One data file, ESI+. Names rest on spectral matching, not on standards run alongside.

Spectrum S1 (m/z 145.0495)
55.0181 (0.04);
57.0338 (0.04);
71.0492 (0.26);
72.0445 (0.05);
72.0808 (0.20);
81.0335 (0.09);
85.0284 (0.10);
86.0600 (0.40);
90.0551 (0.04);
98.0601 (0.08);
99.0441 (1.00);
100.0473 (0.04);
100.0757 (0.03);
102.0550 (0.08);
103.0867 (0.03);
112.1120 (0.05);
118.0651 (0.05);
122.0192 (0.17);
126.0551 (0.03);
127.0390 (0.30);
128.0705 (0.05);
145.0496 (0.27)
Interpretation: Ion formula C6H9O4+; adduct and structure open. Observed at 24 s.

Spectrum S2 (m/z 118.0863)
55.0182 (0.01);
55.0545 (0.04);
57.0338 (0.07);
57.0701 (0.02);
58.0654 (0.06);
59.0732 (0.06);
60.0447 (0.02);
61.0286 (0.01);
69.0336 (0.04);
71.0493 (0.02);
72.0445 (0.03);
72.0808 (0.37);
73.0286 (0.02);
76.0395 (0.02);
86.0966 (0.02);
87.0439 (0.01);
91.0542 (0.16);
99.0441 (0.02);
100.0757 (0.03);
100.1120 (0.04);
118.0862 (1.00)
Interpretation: Ion formula C5H12NO2+; adduct and structure open. Observed at 27 s.

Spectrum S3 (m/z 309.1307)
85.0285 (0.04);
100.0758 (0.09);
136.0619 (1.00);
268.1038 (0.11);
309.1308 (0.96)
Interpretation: Ion formula C12H17N6O4+; adduct and structure open. Another ion of the same compound would help confirm this. Observed at 27 s.

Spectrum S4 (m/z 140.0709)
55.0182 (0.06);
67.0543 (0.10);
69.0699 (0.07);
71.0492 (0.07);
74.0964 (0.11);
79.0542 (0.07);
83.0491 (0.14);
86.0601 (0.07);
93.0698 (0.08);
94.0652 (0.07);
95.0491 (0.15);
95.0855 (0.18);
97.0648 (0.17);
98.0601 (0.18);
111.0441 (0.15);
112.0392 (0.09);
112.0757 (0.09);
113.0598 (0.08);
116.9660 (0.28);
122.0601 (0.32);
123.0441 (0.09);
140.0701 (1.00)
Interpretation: Ion formula C7H10NO2+; adduct and structure open. Observed at 33 s.
Chance of each structure for C7H9NO2 [M+H]+: Rolziracetam, O=C1CCC2CCC(=O)N12 0.14; 4-[amino(hydroxy)methyl]phenol, NC(O)c1ccc(O)cc1 0.09; something else 0.77

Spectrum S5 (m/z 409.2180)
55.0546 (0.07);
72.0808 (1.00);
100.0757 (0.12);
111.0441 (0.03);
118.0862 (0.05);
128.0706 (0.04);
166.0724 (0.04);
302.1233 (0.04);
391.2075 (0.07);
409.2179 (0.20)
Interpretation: Fragments: 391.2075 C17H31N2O8+, 100.0757 C5H10NO+, 72.0808 C4H10N+, 55.0546 C4H7+. Level 4: C17H32N2O9 | [M+H]+. Observed at 43 s.

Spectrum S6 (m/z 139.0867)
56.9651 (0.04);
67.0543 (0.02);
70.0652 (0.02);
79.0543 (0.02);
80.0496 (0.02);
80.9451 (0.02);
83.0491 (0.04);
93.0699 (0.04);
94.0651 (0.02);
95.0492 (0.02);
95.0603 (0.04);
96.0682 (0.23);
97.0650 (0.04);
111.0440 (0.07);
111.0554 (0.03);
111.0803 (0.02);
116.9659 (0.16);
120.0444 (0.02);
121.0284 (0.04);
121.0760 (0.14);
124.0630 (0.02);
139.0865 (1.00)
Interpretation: Ion formula C7H11N2O+; adduct and structure open. Observed at 49 s.

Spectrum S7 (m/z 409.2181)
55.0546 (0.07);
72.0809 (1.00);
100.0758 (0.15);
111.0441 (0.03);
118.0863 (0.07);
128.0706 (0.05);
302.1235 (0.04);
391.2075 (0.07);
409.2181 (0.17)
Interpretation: Fragment formulas: 100.0758 C5H10NO+, 72.0809 C4H10N+. C17H33N2O9+ fits the precursor and fragments; [M+H]+ of C17H32N2O9. Structure not assigned. Observed at 64 s.

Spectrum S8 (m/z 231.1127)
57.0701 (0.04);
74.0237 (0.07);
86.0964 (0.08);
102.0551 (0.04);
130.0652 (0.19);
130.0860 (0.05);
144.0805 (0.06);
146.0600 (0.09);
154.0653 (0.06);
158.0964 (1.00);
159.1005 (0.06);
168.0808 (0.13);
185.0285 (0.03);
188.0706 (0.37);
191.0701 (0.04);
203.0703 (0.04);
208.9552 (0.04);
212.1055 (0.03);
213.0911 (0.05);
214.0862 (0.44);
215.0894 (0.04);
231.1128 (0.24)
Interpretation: Fragments: 214.0862 C13H12NO2+, 188.0706 C11H10NO2+, 158.0964 C11H12N+, 130.0652 C9H8N+. C13H14N2O2, seen as [M+H]+. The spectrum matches Tetrahydroharman-3-carboxylic acid, CC1NC(C(=O)O)Cc2c1[nH]c1ccccc21 (MSI level 2). Compound class: Harmala alkaloids. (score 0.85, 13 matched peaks). Observed at 107 s.

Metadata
Source: Alternaria
Mass spectrometer: Q Exactive
Preparation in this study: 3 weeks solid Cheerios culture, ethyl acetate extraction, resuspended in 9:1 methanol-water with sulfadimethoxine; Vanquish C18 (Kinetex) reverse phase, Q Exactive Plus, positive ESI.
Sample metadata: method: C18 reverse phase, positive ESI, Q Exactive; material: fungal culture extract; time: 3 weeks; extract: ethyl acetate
Title: Chemical and Genetic Fungal Diversity
